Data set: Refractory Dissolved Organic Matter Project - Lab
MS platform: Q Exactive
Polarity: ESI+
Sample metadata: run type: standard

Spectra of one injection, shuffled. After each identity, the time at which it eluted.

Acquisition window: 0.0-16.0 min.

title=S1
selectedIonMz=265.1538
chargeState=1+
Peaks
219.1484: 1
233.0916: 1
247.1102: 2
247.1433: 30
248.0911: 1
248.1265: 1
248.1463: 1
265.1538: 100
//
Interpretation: Composition C14H21N2O3+; not identified further. Confidence 1.00. Observed at 2.8 min.
Assigned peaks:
265.1538 = C14H21N2O3+ precursor
248.1265 = C14H18NO3+ (loss of NH3)
247.1433 = C14H19N2O2+ (loss of H2O)
Ranked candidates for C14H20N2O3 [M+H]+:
CC(C)C(NC(=O)CNCc1ccccc1)C(=O)O: 0.05
Phenylalanylvaline, CC(C)C(NC(=O)C(N)Cc1ccccc1)C(=O)O: 0.04
Valylphenylalanine, CC(C)C(N)C(=O)NC(Cc1ccccc1)C(=O)O: 0.04
not listed: 0.87

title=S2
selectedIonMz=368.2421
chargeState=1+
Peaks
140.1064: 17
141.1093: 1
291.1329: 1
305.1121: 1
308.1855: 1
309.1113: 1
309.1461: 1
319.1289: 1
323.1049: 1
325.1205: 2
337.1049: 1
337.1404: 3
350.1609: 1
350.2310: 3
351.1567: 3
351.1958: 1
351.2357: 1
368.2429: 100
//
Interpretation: Composition C20H34NO5+; not identified further. Confidence 0.95. Observed at 3.9 min.
Assigned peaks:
368.2429 = C20H34NO5+ precursor
350.2310 = C20H32NO4+ (loss of H2O)
308.1855 = C17H26NO4+ (loss of C3H8O)
140.1064 = C8H14NO+

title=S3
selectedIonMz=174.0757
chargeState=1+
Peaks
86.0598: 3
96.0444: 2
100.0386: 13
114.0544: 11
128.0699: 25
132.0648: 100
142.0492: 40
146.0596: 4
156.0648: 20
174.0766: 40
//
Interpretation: Ion C7H12NO4+, likely [M+H]+ of C7H11NO4; structure open. Confidence 0.98. Observed at 1.5 min.
Assigned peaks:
174.0766 = C7H12NO4+ precursor
156.0648 = C7H10NO3+ (loss of H2O)
142.0492 = C6H8NO3+ (loss of CH4O)
132.0648 = C5H10NO3+ (loss of C2H2O)
128.0699 = C6H10NO2+ (loss of CH2O2)
114.0544 = C5H8NO2+ (loss of C2H4O2)
100.0386 = C4H6NO2+ (loss of C3H6O2)

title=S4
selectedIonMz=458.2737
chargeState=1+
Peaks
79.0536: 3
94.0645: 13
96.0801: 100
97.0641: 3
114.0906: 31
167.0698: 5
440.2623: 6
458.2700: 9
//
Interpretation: Precursor ion composition C23H40NO8+; no structure assigned. Observed at 4.6 min.
Assigned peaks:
458.2700 = C23H40NO8+ precursor
440.2623 = C23H38NO7+ (loss of H2O)
167.0698 = C9H11O3+
114.0906 = C6H12NO+
96.0801 = C6H10N+
94.0645 = C6H8N+

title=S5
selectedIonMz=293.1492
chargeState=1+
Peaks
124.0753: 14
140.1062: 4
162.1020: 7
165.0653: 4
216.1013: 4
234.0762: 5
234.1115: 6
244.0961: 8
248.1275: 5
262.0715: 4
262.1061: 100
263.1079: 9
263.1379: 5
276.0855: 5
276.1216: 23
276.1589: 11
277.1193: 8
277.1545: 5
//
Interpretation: Composition C15H21N2O4+; not identified further. Confidence 0.94. Observed at 3.3 min.
Assigned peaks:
276.1216 = C15H18NO4+ (loss of NH3)
263.1379 = C14H19N2O3+ (loss of CH2O)
262.1061 = C14H16NO4+ (loss of CH5N)
248.1275 = C14H18NO3+ (loss of CH3NO)
244.0961 = C14H14NO3+ (loss of CH7NO)
234.1115 = C13H16NO3+ (loss of C2H5NO)
140.1062 = C8H14NO+
124.0753 = C7H10NO+

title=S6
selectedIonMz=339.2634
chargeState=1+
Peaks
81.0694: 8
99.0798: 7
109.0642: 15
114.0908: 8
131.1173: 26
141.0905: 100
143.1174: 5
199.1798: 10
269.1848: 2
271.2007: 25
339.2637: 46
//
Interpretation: Ion C19H35N2O3+, likely [M+H]+ of C19H34N2O3; structure open. Confidence 0.85. Observed at 4.5 min.
Assigned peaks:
339.2637 = C19H35N2O3+ precursor
271.2007 = C14H27N2O3+ (loss of C5H8)
199.1798 = C11H23N2O+
143.1174 = C7H15N2O+
141.0905 = C8H13O2+
131.1173 = C6H15N2O+
114.0908 = C6H12NO+
109.0642 = C7H9O+
99.0798 = C6H11O+
81.0694 = C6H9+

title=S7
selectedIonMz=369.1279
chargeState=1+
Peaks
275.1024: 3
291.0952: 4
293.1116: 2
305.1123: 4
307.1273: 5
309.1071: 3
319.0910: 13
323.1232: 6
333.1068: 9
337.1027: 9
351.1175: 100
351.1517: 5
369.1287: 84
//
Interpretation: Ion C16H21N2O8+, likely [M+H]+ of C16H20N2O8; structure open. Confidence 0.86. Observed at 1.8 min.
Assigned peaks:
369.1287 = C16H21N2O8+ precursor
351.1175 = C16H19N2O7+ (loss of H2O)
337.1027 = C15H17N2O7+ (loss of CH4O)
333.1068 = C16H17N2O6+ (loss of 2 H2O)
323.1232 = C15H19N2O6+ (loss of CH2O2)
319.0910 = C15H15N2O6+ (loss of CH6O2)
307.1273 = C15H19N2O5+ (loss of CH2O3)
305.1123 = C15H17N2O5+ (loss of CH2O2 + H2O)

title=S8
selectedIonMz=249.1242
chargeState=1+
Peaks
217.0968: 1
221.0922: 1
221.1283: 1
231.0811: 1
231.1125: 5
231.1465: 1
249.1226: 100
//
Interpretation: Composition C13H17N2O3+; not identified further. Confidence 0.96. Observed at 2.3 min.
Assigned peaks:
249.1226 = C13H17N2O3+ precursor
231.1125 = C13H15N2O2+ (loss of H2O)
221.1283 = C12H17N2O2+ (loss of CO)
217.0968 = C12H13N2O2+ (loss of CH4O)

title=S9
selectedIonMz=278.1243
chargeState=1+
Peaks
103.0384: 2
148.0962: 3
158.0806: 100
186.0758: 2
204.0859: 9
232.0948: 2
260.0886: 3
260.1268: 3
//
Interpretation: Ion C11H20NO7+, likely [M+H]+ of C11H19NO7; structure open. Confidence 0.97. Observed at 2.3 min.
Assigned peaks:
204.0859 = C8H14NO5+ (loss of C3H6O2)
158.0806 = C7H12NO3+

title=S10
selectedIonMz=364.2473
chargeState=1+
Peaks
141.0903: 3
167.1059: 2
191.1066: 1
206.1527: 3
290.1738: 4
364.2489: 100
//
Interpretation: Composition C21H34NO4+; not identified further. Confidence 0.99. Observed at 3.9 min.
Assigned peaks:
364.2489 = C21H34NO4+ precursor
290.1738 = C17H24NO3+ (loss of C4H10O)
206.1527 = C13H20NO+
191.1066 = C12H15O2+
167.1059 = C10H15O2+
141.0903 = C8H13O2+

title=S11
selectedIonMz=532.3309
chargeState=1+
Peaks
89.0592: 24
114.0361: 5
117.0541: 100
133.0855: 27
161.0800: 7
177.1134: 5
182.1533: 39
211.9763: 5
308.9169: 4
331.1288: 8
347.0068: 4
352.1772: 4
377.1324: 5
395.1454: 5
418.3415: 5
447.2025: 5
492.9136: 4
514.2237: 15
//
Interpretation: Composition C23H50NO12+; not identified further. Confidence 0.97. Observed at 4.3 min.
Assigned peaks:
182.1533 = C11H20NO+
161.0800 = C7H13O4+
133.0855 = C6H13O3+
117.0541 = C5H9O3+
89.0592 = C4H9O2+

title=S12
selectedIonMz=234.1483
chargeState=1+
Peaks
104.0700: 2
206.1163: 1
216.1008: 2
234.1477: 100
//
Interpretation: Composition C14H20NO2+; not identified further. Confidence 0.98. Observed at 2.8 min.
Assigned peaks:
234.1477 = C14H20NO2+ precursor
206.1163 = C12H16NO2+ (loss of C2H4)
104.0700 = C4H10NO2+

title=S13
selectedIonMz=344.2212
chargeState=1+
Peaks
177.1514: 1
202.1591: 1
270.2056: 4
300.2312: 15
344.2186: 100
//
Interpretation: Composition C21H30NO3+; not identified further. Confidence 0.99. Observed at 4.6 min.
Assigned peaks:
344.2186 = C21H30NO3+ precursor
300.2312 = C20H30NO+ (loss of CO2)
202.1591 = C14H20N+

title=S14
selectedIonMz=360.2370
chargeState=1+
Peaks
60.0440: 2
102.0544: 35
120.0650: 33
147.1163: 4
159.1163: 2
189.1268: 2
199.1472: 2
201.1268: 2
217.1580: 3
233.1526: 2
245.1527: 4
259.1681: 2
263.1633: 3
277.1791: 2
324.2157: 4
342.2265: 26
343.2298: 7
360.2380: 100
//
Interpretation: Ion C18H34NO6+, likely [M+H]+ of C18H33NO6; structure open. Confidence 0.92. Observed at 4.4 min.
Assigned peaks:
360.2380 = C18H34NO6+ precursor
342.2265 = C18H32NO5+ (loss of H2O)
324.2157 = C18H30NO4+ (loss of 2 H2O)
277.1791 = C17H25O3+ (loss of CH9NO3)
263.1633 = C16H23O3+ (loss of C2H11NO3)
259.1681 = C17H23O2+
245.1527 = C16H21O2+
233.1526 = C15H21O2+
217.1580 = C15H21O+
199.1472 = C15H19+
189.1268 = C13H17O+
159.1163 = C12H15+
147.1163 = C11H15+
120.0650 = C4H10NO3+
102.0544 = C4H8NO2+
60.0440 = C2H6NO+

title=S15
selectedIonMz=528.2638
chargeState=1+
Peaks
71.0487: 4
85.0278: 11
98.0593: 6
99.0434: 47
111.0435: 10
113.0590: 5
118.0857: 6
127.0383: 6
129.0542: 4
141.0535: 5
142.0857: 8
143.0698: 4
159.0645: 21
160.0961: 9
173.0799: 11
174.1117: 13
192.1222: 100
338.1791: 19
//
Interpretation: Ion C22H42NO13+, likely [M+H]+ of C22H41NO13; structure open. Confidence 0.94. Observed at 0.9 min.
Assigned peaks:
338.1791 = C14H28NO8+
192.1222 = C8H18NO4+
174.1117 = C8H16NO3+
173.0799 = C8H13O4+
160.0961 = C7H14NO3+
159.0645 = C7H11O4+
143.0698 = C7H11O3+
142.0857 = C7H12NO2+
141.0535 = C7H9O3+
129.0542 = C6H9O3+
127.0383 = C6H7O3+
118.0857 = C5H12NO2+
113.0590 = C6H9O2+
111.0435 = C6H7O2+
99.0434 = C5H7O2+
98.0593 = C5H8NO+
85.0278 = C4H5O2+
71.0487 = C4H7O+

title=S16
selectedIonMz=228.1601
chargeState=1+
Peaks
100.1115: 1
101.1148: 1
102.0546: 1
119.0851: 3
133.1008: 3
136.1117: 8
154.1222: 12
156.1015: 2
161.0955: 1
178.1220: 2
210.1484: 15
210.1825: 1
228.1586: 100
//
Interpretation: Ion C12H22NO3+, likely [M+H]+ of C12H21NO3; structure open. Confidence 0.91. Observed at 2.7 min.
Assigned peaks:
228.1586 = C12H22NO3+ precursor
210.1484 = C12H20NO2+ (loss of H2O)
178.1220 = C11H16NO+ (loss of CH6O2)
161.0955 = C11H13O+ (loss of CH9NO2)
156.1015 = C8H14NO2+ (loss of C4H8O)
154.1222 = C9H16NO+ (loss of C3H6O2)
136.1117 = C9H14N+ (loss of C3H8O3)
133.1008 = C10H13+ (loss of C2H9NO3)
119.0851 = C9H11+
102.0546 = C4H8NO2+
100.1115 = C6H14N+

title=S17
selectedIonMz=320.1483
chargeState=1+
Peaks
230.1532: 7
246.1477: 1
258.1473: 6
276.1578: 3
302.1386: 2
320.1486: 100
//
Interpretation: Composition C17H22NO5+; not identified further. Confidence 0.99. Observed at 2.6 min.
Assigned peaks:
320.1486 = C17H22NO5+ precursor
276.1578 = C16H22NO3+ (loss of CO2)
258.1473 = C16H20NO2+ (loss of CH2O3)
246.1477 = C15H20NO2+ (loss of C2H2O3)
230.1532 = C15H20NO+ (loss of C2H2O4)

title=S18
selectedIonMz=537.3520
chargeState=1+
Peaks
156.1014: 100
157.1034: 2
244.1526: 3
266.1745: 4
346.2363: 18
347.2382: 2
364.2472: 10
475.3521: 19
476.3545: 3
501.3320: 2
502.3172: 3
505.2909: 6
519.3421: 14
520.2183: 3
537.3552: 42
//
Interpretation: Tentative composition C29H49N2O7+. Confidence 0.85. Observed at 4.4 min.
Assigned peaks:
537.3552 = C29H49N2O7+ precursor
519.3421 = C29H47N2O6+ (loss of H2O)
475.3521 = C28H47N2O4+ (loss of CH2O3)
364.2472 = C21H34NO4+
346.2363 = C21H32NO3+
156.1014 = C8H14NO2+

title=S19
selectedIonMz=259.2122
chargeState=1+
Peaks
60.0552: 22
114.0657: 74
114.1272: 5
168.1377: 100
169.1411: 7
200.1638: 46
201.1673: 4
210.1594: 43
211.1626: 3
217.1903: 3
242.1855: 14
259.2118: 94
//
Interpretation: Ion C12H27N4O2+, likely [M+H]+ of C12H26N4O2; structure open. Class: Carboxylic acids and derivatives. Confidence 0.84. Observed at 4.5 min.
Assigned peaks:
259.2118 = C12H27N4O2+ precursor
242.1855 = C12H24N3O2+ (loss of NH3)
210.1594 = C11H20N3O+ (loss of CH7NO)
200.1638 = C11H22NO2+ (loss of CH5N3)
168.1377 = C10H18NO+ (loss of C2H9N3O)
114.1272 = C7H16N+
114.0657 = C4H8N3O+

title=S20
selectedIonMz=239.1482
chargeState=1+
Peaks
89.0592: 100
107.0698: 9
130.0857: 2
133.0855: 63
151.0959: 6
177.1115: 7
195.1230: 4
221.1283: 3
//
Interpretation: Composition C10H23O6+; not identified further. Possibly formed in the source. Confidence 1.00. Observed at 2.2 min.
Assigned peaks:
177.1115 = C8H17O4+ (loss of C2H6O2)
151.0959 = C6H15O4+ (loss of C4H8O2)
133.0855 = C6H13O3+
107.0698 = C4H11O3+
89.0592 = C4H9O2+

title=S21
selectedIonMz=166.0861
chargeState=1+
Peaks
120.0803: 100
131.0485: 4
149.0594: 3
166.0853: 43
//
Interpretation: Composition C9H12NO2+; not identified further. Class: Carboxylic acids and derivatives. Confidence 1.00. Observed at 1.3 min.
Assigned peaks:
166.0853 = C9H12NO2+ precursor
131.0485 = C9H7O+ (loss of H2O + NH3)
120.0803 = C8H10N+ (loss of CH2O2)

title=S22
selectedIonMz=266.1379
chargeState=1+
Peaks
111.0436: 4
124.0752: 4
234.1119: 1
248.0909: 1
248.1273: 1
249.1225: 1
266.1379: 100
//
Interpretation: Composition C14H20NO4+; not identified further. Confidence 0.99. Observed at 2.3 min.
Assigned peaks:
266.1379 = C14H20NO4+ precursor
248.1273 = C14H18NO3+ (loss of H2O)
234.1119 = C13H16NO3+ (loss of CH4O)
124.0752 = C7H10NO+
111.0436 = C6H7O2+

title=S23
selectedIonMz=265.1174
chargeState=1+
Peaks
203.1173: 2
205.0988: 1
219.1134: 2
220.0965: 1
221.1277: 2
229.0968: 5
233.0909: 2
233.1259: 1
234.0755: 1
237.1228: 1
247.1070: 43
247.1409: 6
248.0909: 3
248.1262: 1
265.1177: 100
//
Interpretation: Ion C13H17N2O4+, likely [M+H]+ of C13H16N2O4; structure open. Confidence 0.73. Observed at 2.5 min.
Assigned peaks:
265.1177 = C13H17N2O4+ precursor
248.0909 = C13H14NO4+ (loss of NH3)
247.1070 = C13H15N2O3+ (loss of H2O)
233.0909 = C12H13N2O3+ (loss of CH4O)
229.0968 = C13H13N2O2+ (loss of 2 H2O)
221.1277 = C12H17N2O2+ (loss of CO2)
203.1173 = C12H15N2O+ (loss of CH2O3)

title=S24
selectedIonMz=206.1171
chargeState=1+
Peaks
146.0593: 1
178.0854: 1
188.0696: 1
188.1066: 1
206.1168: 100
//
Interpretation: Ion C12H16NO2+, likely [M+H]+ of C12H15NO2; structure open. Confidence 0.91. Observed at 1.4 min.
Assigned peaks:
206.1168 = C12H16NO2+ precursor
188.1066 = C12H14NO+ (loss of H2O)
178.0854 = C10H12NO2+ (loss of C2H4)
146.0593 = C9H8NO+ (loss of C3H8O)

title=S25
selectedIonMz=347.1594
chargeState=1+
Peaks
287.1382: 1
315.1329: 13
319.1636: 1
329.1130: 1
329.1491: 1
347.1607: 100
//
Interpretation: Composition C18H23N2O5+; not identified further. Confidence 0.99. Observed at 3.3 min.
Assigned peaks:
347.1607 = C18H23N2O5+ precursor
329.1491 = C18H21N2O4+ (loss of H2O)
319.1636 = C17H23N2O4+ (loss of CO)
315.1329 = C17H19N2O4+ (loss of CH4O)
287.1382 = C16H19N2O3+ (loss of C2H4O2)

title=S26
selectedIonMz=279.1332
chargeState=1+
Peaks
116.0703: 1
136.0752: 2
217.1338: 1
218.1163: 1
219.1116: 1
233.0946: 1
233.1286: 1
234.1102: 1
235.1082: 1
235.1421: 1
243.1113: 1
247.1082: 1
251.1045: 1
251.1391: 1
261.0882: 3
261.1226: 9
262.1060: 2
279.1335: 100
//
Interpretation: Composition C14H19N2O4+; not identified further. Confidence 0.99. Observed at 2.0 min.
Assigned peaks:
279.1335 = C14H19N2O4+ precursor
262.1060 = C14H16NO4+ (loss of NH3)
261.1226 = C14H17N2O3+ (loss of H2O)
243.1113 = C14H15N2O2+ (loss of 2 H2O)
235.1421 = C13H19N2O2+ (loss of CO2)
219.1116 = C12H15N2O2+ (loss of C2H4O2)
218.1163 = C13H16NO2+ (loss of CH3NO2)
136.0752 = C8H10NO+
116.0703 = C5H10NO2+

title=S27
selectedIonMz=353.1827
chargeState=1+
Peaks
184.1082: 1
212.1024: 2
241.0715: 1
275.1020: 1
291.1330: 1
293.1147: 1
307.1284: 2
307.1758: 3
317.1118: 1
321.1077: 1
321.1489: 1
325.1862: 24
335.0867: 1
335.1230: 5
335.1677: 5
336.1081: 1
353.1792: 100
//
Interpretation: Composition C16H25N4O5+; not identified further. Confidence 1.00. Observed at 2.3 min.
Assigned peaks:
353.1792 = C16H25N4O5+ precursor
325.1862 = C15H25N4O4+ (loss of CO)
307.1758 = C15H23N4O3+ (loss of CH2O2)
307.1284 = C15H19N2O5+ (loss of CH6N2)
212.1024 = C9H14N3O3+

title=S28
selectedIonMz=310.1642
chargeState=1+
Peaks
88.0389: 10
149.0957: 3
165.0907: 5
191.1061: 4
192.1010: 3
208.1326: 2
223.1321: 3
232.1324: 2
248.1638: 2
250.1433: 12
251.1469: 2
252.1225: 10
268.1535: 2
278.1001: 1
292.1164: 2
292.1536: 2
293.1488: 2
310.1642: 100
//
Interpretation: Composition C16H24NO5+; not identified further. Confidence 1.00. Observed at 3.0 min.
Assigned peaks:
310.1642 = C16H24NO5+ precursor
292.1536 = C16H22NO4+ (loss of H2O)
268.1535 = C14H22NO4+ (loss of C2H2O)
252.1225 = C13H18NO4+ (loss of C3H6O)
250.1433 = C14H20NO3+ (loss of C2H4O2)
248.1638 = C15H22NO2+ (loss of CH2O3)
232.1324 = C14H18NO2+ (loss of C2H6O3)
223.1321 = C13H19O3+ (loss of C3H5NO2)
208.1326 = C12H18NO2+
192.1010 = C11H14NO2+
191.1061 = C12H15O2+
165.0907 = C10H13O2+
149.0957 = C10H13O+
88.0389 = C3H6NO2+
